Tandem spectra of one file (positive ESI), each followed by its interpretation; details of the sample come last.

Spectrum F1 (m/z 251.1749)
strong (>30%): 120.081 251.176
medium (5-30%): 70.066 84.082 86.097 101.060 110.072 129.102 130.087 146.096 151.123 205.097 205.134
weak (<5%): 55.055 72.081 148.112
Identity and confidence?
Composition C14H23N2O2+; not identified further. Elutes at 123 s.
Fragment ions: 55.055: C4H7+ | 70.066: C4H8N+ | 72.081: C4H10N+ | 84.082: C5H10N+ | 86.097: C5H12N+ | 101.060: C5H9O2+ | 120.081: C8H10N+ | 129.102: C6H13N2O+ | 130.087: C6H12NO2+ | 146.096: C10H12N+ | 148.112: C10H14N+ | 151.123: C9H15N2+ | 205.134: C12H17N2O+ (loss of C2H6O) | 251.176: C14H23N2O2+ precursor

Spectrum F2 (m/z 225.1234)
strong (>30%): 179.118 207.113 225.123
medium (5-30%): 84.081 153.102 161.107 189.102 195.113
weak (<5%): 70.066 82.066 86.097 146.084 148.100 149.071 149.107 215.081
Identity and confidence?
Composition C11H17N2O3+; not identified further. Elutes at 120 s.
Fragment ions: 84.081: C5H10N+ | 153.102: C8H13N2O+ (loss of C3H4O2) | 161.107: C10H13N2+ (loss of CH2O2 + H2O) | 179.118: C10H15N2O+ (loss of CH2O2) | 189.102: C11H13N2O+ (loss of 2 H2O) | 195.113: C10H15N2O2+ (loss of CH2O) | 207.113: C11H15N2O2+ (loss of H2O) | 225.123: C11H17N2O3+ precursor

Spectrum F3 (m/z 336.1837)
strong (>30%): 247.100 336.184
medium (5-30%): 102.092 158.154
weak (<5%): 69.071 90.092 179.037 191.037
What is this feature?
C18H26ClN3O, seen as [M+H]+. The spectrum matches Hydroxychloroquine, CCN(CCO)CCCC(C)Nc1ccnc2cc(Cl)ccc12 (MSI level 2). Class: Organoheterocyclic compounds > Quinolines and derivatives. Elutes at 95 s.
Fragment ions: 69.071: C5H9+ | 90.092: C4H12NO+ (piece *N(CC)CCO) | 102.092: C5H12NO+ (piece *CN(CC)CCO) | 158.154: C9H20NO+ (piece *C(C)CCCN(CC)CCO) | 179.037: C9H8ClN2+ (piece *Nc1ccnc2cc(Cl)ccc12) | 191.037: C10H8ClN2+ | 247.100: C14H16ClN2+ (piece *CCCC(C)Nc1ccnc2cc(Cl)ccc12) | 336.184: C18H27ClN3O+ precursor

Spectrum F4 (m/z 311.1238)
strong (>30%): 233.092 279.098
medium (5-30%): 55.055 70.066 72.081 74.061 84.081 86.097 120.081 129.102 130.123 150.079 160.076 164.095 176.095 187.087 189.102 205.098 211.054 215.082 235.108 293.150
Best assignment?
Best ion formula, uncertain: C14H19N2O6+. Elutes at 121 s.
Fragment ions: 55.055: C4H7+ | 70.066: C4H8N+ | 72.081: C4H10N+ | 74.061: C3H8NO+ | 84.081: C5H10N+ | 86.097: C5H12N+ | 120.081: C8H10N+ | 129.102: C6H13N2O+ | 150.079: C8H10N2O+• | 160.076: C10H10NO+ | 187.087: C11H11N2O+ | 189.102: C11H13N2O+ | 205.098: C11H13N2O2+ | 215.082: C12H11N2O2+ (loss of C2H8O4) | 233.092: C12H13N2O3+ (loss of C2H6O3) | 235.108: C12H15N2O3+ (loss of C2H4O3) | 279.098: C13H15N2O5+ (loss of CH4O)

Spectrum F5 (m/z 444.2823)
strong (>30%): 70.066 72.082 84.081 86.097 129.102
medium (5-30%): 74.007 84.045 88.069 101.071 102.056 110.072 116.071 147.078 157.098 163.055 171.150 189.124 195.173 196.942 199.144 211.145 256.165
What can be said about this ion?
Likely formula C20H37N5O6 ([M+H]+, ion C20H38N5O6+). Likely class: Carboxylic acids and derivatives. Elutes at 126 s.
Fragment ions: 70.066: C4H8N+ | 72.082: C4H10N+ | 84.045: C4H6NO+ | 84.081: C5H10N+ | 86.097: C5H12N+ | 101.071: C4H9N2O+ | 102.056: C4H8NO2+ | 110.072: C5H8N3+ | 116.071: C5H10NO2+ | 129.102: C6H13N2O+ | 147.078: C5H11N2O3+ | 157.098: C7H13N2O2+ | 163.055: C13H7+ | 171.150: C9H19N2O+ | 189.124: C8H17N2O3+ | 199.144: C10H19N2O2+ | 211.145: C11H19N2O2+
Structure candidates for C20H37N5O6 [M+H]+, most likely first: 12% CC(NC(=O)C(NC(=O)C(NC(=O)C(NC(=O)CN)C(C)C)C(C)C)C(C)C)C(=O)O (in silico) | 3% CC(NC(=O)C(NC(=O)C(NC(=O)CN)C(C)C)C(C)C)C(=O)NC(C(=O)O)C(C)C (in silico) | 85% something else

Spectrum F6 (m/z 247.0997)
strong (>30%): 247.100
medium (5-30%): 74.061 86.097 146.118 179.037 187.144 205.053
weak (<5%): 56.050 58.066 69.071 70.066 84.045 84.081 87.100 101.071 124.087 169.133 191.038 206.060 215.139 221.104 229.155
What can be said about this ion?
Likely formula C14H15ClN2 ([M+H]+, ion C14H16ClN2+). Likely class: Quinolines and derivatives. Elutes at 123 s.
Fragment ions: 56.050: C3H6N+ | 58.066: C3H8N+ | 69.071: C5H9+ | 70.066: C4H8N+ | 84.081: C5H10N+ | 86.097: C5H12N+ | 179.037: C9H8ClN2+ (loss of C5H8) | 191.038: C10H8ClN2+ (loss of C4H8) | 205.053: C11H10ClN2+ (loss of C3H6) | 247.100: C14H16ClN2+ precursor
Structure candidates for C14H15ClN2 [M+H]+, most likely first: 25% 7-chloro-N-pent-4-en-2-ylquinolin-4-amine, C=CCC(C)Nc1ccnc2cc(Cl)ccc12 | 75% something else

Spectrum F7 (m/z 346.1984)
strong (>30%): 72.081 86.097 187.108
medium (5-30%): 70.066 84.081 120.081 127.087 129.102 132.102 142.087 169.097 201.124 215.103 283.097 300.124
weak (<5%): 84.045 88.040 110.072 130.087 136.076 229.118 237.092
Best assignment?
Likely formula C15H27N3O6 ([M+H]+, ion C15H28N3O6+). Elutes at 126 s.
Fragment ions: 70.066: C4H8N+ | 72.081: C4H10N+ | 84.081: C5H10N+ | 86.097: C5H12N+ | 88.040: C3H6NO2+ | 110.072: C5H8N3+ | 120.081: C8H10N+ | 127.087: C6H11N2O+ | 129.102: C6H13N2O+ | 132.102: C6H14NO2+ | 142.087: C7H12NO2+ | 169.097: C8H13N2O2+ | 187.108: C8H15N2O3+ | 201.124: C9H17N2O3+ | 215.103: C9H15N2O4+
Structure candidates for C15H27N3O6 [M+H]+, most likely first: 9% Val-Asp-Ile, CCC(C)C(NC(=O)C(CC(=O)O)NC(=O)C(N)C(C)C)C(=O)O | 7% Val-Asp-Leu, CC(C)CC(NC(=O)C(CC(=O)O)NC(=O)C(N)C(C)C)C(=O)O | 84% something else

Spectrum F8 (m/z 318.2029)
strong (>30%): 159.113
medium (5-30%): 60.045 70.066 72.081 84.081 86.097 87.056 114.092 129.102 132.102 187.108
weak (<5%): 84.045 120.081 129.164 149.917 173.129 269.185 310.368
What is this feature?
Likely formula C14H27N3O5 ([M+H]+, ion C14H28N3O5+). Elutes at 115 s.
Fragment ions: 60.045: C2H6NO+ | 70.066: C4H8N+ | 72.081: C4H10N+ | 84.081: C5H10N+ | 86.097: C5H12N+ | 87.056: C3H7N2O+ | 114.092: C6H12NO+ | 129.102: C6H13N2O+ | 132.102: C6H14NO2+ | 159.113: C7H15N2O2+ | 187.108: C8H15N2O3+
Structure candidates for C14H27N3O5 [M+H]+, most likely first: 15% Ser-Val-Leu, CC(C)CC(NC(=O)C(NC(=O)C(N)CO)C(C)C)C(=O)O | 12% Ser-Val-Ile, CCC(C)C(NC(=O)C(NC(=O)C(N)CO)C(C)C)C(=O)O | 73% something else

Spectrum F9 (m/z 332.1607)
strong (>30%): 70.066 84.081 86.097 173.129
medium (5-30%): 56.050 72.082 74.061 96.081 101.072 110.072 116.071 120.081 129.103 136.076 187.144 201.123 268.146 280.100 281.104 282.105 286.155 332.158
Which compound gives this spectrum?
Ion C17H22N3O4+; neutral C17H21N3O4, RDBE 9; structure open. Elutes at 122 s.
Fragment ions: 56.050: C3H6N+ | 70.066: C4H8N+ | 72.082: C4H10N+ | 74.061: C3H8NO+ | 84.081: C5H10N+ | 86.097: C5H12N+ | 96.081: C6H10N+ | 101.072: C4H9N2O+ | 110.072: C5H8N3+ | 116.071: C5H10NO2+ | 120.081: C8H10N+ | 129.103: C6H13N2O+ | 136.076: C8H10NO+ | 173.129: C8H17N2O2+ | 201.123: C9H17N2O3+ | 268.146: C16H18N3O+ (loss of CH2O2 + H2O) | 286.155: C16H20N3O2+ (loss of CH2O2) | 332.158: C17H22N3O4+ precursor

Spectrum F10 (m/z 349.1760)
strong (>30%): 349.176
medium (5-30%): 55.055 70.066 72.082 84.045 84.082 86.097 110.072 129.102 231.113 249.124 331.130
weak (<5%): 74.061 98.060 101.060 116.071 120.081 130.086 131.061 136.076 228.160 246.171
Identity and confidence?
Composition C18H25N2O5+; not identified further. Elutes at 126 s.
Fragment ions: 55.055: C4H7+ | 70.066: C4H8N+ | 72.082: C4H10N+ | 74.061: C3H8NO+ | 84.045: C4H6NO+ | 84.082: C5H10N+ | 86.097: C5H12N+ | 98.060: C5H8NO+ | 101.060: C5H9O2+ | 116.071: C5H10NO2+ | 120.081: C8H10N+ | 129.102: C6H13N2O+ | 130.086: C6H12NO2+ | 131.061: C8H7N2+ | 136.076: C8H10NO+ | 228.160: C12H22NO3+ | 231.113: C13H15N2O2+ | 249.124: C13H17N2O3+ | 349.176: C18H25N2O5+ precursor

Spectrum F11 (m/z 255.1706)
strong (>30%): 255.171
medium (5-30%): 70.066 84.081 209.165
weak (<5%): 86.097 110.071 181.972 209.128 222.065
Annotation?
Likely formula C13H22N2O3 ([M+H]+, ion C13H23N2O3+). Elutes at 119 s.
Fragment ions: 70.066: C4H8N+ | 84.081: C5H10N+ | 86.097: C5H12N+ | 209.165: C12H21N2O+ (loss of CH2O2) | 255.171: C13H23N2O3+ precursor

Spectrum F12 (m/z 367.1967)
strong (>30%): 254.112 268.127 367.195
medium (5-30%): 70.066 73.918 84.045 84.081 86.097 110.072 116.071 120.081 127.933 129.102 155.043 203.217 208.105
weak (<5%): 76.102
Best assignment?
Likely formula C15H28N4O5 ([M+Na]+, ion C15H28N4NaO5+). Elutes at 116 s.
Fragment ions: 70.066: C4H8N+ | 84.045: C4H6NO+ | 84.081: C5H10N+ | 86.097: C5H12N+ | 110.072: C5H8N3+ | 116.071: C5H10NO2+ | 120.081: C8H10N+ | 129.102: C6H13N2O+ | 155.043: C4H8N2NaO3+ | 208.105: C8H15N3NaO2+ | 254.112: C9H17N3NaO4+ | 268.127: C10H19N3NaO4+ (loss of C5H9NO) | 367.195: C15H28N4NaO5+ precursor

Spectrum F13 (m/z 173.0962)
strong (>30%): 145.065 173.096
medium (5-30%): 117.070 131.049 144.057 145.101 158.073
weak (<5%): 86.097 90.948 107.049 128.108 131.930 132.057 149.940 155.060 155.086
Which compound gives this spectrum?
Composition C12H13O+; not identified further. Elutes at 100 s.
Fragment ions: 107.049: C7H7O+ (loss of C5H6) | 117.070: C9H9+ (loss of C3H4O) | 131.049: C9H7O+ (loss of C3H6) | 144.057: C10H8O+• | 145.065: C10H9O+ (loss of C2H4) | 145.101: C11H13+ (loss of CO) | 155.086: C12H11+ (loss of H2O) | 158.073: C11H10O+• | 173.096: C12H13O+ precursor

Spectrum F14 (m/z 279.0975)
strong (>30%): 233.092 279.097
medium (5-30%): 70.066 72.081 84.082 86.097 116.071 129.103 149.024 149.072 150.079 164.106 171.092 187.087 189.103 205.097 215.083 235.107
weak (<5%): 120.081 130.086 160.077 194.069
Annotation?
Composition C13H15N2O5+; not identified further. Likely class: Carboxylic acids and derivatives. Elutes at 119 s.
Fragment ions: 70.066: C4H8N+ | 72.081: C4H10N+ | 84.082: C5H10N+ | 116.071: C5H10NO2+ | 120.081: C8H10N+ | 149.024: C8H5O3+ | 149.072: C8H9N2O+ | 150.079: C8H10N2O+• | 160.077: C10H10NO+ | 171.092: C11H11N2+ | 187.087: C11H11N2O+ (loss of C2H4O4) | 189.103: C11H13N2O+ (loss of C2H2O4) | 194.069: C9H10N2O3+• | 205.097: C11H13N2O2+ (loss of C2H2O3) | 215.083: C12H11N2O2+ (loss of CH2O2 + H2O) | 233.092: C12H13N2O3+ (loss of CH2O2) | 279.097: C13H15N2O5+ precursor

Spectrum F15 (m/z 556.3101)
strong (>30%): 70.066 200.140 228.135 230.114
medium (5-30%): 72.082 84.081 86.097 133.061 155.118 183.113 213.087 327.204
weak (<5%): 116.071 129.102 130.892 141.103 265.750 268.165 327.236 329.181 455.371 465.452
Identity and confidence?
Likely formula C24H41N7O8 ([M+H]+, ion C24H42N7O8+). Elutes at 128 s.
Fragment ions: 70.066: C4H8N+ | 72.082: C4H10N+ | 84.081: C5H10N+ | 86.097: C5H12N+ | 133.061: C4H9N2O3+ | 155.118: C8H15N2O+ | 183.113: C9H15N2O2+ | 200.140: C9H18N3O2+ | 213.087: C9H13N2O4+ | 228.135: C10H18N3O3+ | 230.114: C9H16N3O4+ | 327.204: C15H27N4O4+
Structure candidates for C24H41N7O8 [M+H]+, most likely first: 12% CCC(C)C(NC(=O)C(N)CC(N)=O)C(=O)NC(C(=O)N1CCCC1C(=O)NC(CC(N)=O)C(=O)O)C(C)C (in silico) | 3% CC(C)CC(NC(=O)C(N)CC(N)=O)C(=O)NC(C(=O)N1CCCC1C(=O)NC(CC(N)=O)C(=O)O)C(C)C (in silico) | 85% something else

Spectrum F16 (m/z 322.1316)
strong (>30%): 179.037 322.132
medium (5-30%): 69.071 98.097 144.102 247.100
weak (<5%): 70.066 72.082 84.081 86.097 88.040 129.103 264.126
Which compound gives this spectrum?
Likely formula C16H20ClN3O2 ([M+H]+, ion C16H21ClN3O2+). Elutes at 134 s.
Fragment ions: 69.071: C5H9+ | 86.097: C5H12N+ | 88.040: C3H6NO2+ | 98.097: C6H12N+ | 144.102: C7H14NO2+ | 179.037: C9H8ClN2+ | 247.100: C14H16ClN2+ (loss of C2H5NO2) | 264.126: C14H19ClN3+ (loss of C2H2O2) | 322.132: C16H21ClN3O2+ precursor
Structure candidates for C16H20ClN3O2 [M+H]+, most likely first: 15% CC(CCCNC(=O)CO)Nc1ccnc2cc(Cl)ccc12 | 13% CC(CCCNCC(=O)O)Nc1ccnc2cc(Cl)ccc12 (in silico) | 72% something else

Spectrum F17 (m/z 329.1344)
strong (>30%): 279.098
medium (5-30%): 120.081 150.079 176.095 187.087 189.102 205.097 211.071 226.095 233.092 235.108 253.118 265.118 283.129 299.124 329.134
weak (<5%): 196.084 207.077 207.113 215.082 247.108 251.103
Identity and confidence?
Likely formula C14H20N2O7 ([M+H]+, ion C14H21N2O7+). Elutes at 119 s.
Fragment ions: 120.081: C8H10N+ | 176.095: C10H12N2O+• | 187.087: C11H11N2O+ | 189.102: C11H13N2O+ | 205.097: C11H13N2O2+ | 211.071: C9H11N2O4+ | 233.092: C12H13N2O3+ (loss of C2H8O4) | 235.108: C12H15N2O3+ (loss of C2H6O4) | 247.108: C13H15N2O3+ (loss of CH6O4) | 253.118: C12H17N2O4+ (loss of C2H4O3) | 265.118: C13H17N2O4+ (loss of CH2O2 + H2O) | 279.098: C13H15N2O5+ (loss of CH6O2) | 283.129: C13H19N2O5+ (loss of CH2O2) | 299.124: C13H19N2O6+ (loss of CH2O) | 329.134: C14H21N2O7+ precursor
Structure candidates for C14H20N2O7 [M+H]+, most likely first: 21% CC=C(NC1=C(OC)C(=NCC(=O)O)CC(O)(CO)C1)C(=O)O | 7% COC1=C(NC(C(=O)O)C(C)O)C=C(CO)CC1=NCC(=O)O (in silico) | 72% something else

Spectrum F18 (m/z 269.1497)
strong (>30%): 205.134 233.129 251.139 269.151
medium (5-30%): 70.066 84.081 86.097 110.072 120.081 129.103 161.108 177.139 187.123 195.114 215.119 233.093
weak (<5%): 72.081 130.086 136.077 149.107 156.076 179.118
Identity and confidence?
Likely formula C13H20N2O4 ([M+H]+, ion C13H21N2O4+). Elutes at 128 s.
Fragment ions: 70.066: C4H8N+ | 72.081: C4H10N+ | 84.081: C5H10N+ | 86.097: C5H12N+ | 120.081: C8H10N+ | 129.103: C6H13N2O+ | 130.086: C6H12NO2+ | 136.077: C8H10NO+ | 149.107: C9H13N2+ | 161.108: C10H13N2+ | 177.139: C11H17N2+ (loss of C2H4O4) | 179.118: C10H15N2O+ (loss of C3H6O3) | 187.123: C12H15N2+ (loss of CH6O4) | 195.114: C10H15N2O2+ (loss of C3H6O2) | 205.134: C12H17N2O+ (loss of CH2O2 + H2O) | 215.119: C13H15N2O+ (loss of 3 H2O) | 233.129: C13H17N2O2+ (loss of 2 H2O) | 251.139: C13H19N2O3+ (loss of H2O) | 269.151: C13H21N2O4+ precursor

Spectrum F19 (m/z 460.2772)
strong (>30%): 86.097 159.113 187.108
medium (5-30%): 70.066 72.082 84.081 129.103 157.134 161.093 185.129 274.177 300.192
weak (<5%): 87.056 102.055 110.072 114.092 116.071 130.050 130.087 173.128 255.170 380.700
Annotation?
Likely formula C20H37N5O7 ([M+H]+, ion C20H38N5O7+). Likely class: Carboxylic acids and derivatives. Elutes at 123 s.
Fragment ions: 70.066: C4H8N+ | 72.082: C4H10N+ | 84.081: C5H10N+ | 86.097: C5H12N+ | 129.103: C6H13N2O+ | 157.134: C8H17N2O+ | 159.113: C7H15N2O2+ | 161.093: C6H13N2O3+ | 185.129: C9H17N2O2+ | 187.108: C8H15N2O3+ | 255.170: C13H23N2O3+ | 274.177: C12H24N3O4+ | 300.192: C14H26N3O4+
Structure candidates for C20H37N5O7 [M+H]+, most likely first: 11% CCC(C)C(NC(=O)C(NC(=O)C(N)CO)C(C)C)C(=O)NC(C)C(=O)NC(C)C(=O)O (in silico) | 89% something else

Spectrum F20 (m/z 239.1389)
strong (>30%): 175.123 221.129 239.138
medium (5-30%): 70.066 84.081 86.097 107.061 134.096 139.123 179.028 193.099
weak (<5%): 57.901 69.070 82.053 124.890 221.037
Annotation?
Likely formula C12H18N2O3 ([M+H]+, ion C12H19N2O3+). Likely class: Carboxylic acids and derivatives. Elutes at 123 s.
Fragment ions: 70.066: C4H8N+ | 84.081: C5H10N+ | 86.097: C5H12N+ | 107.061: C6H7N2+ | 134.096: C9H12N+ | 139.123: C8H15N2+ | 175.123: C11H15N2+ (loss of CH2O2 + H2O) | 193.099: C10H13N2O2+ (loss of C2H6O) | 221.129: C12H17N2O2+ (loss of H2O) | 239.138: C12H19N2O3+ precursor

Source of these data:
Source: Homo sapiens
MS platform: Q Exactive
Material: feces
Method: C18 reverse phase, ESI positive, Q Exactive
Treatment: anti-inflammatory diet
Extract: methanol-water (1:1)
Clinical group: rheumatoid arthritis
Time: visit T1
Dataset: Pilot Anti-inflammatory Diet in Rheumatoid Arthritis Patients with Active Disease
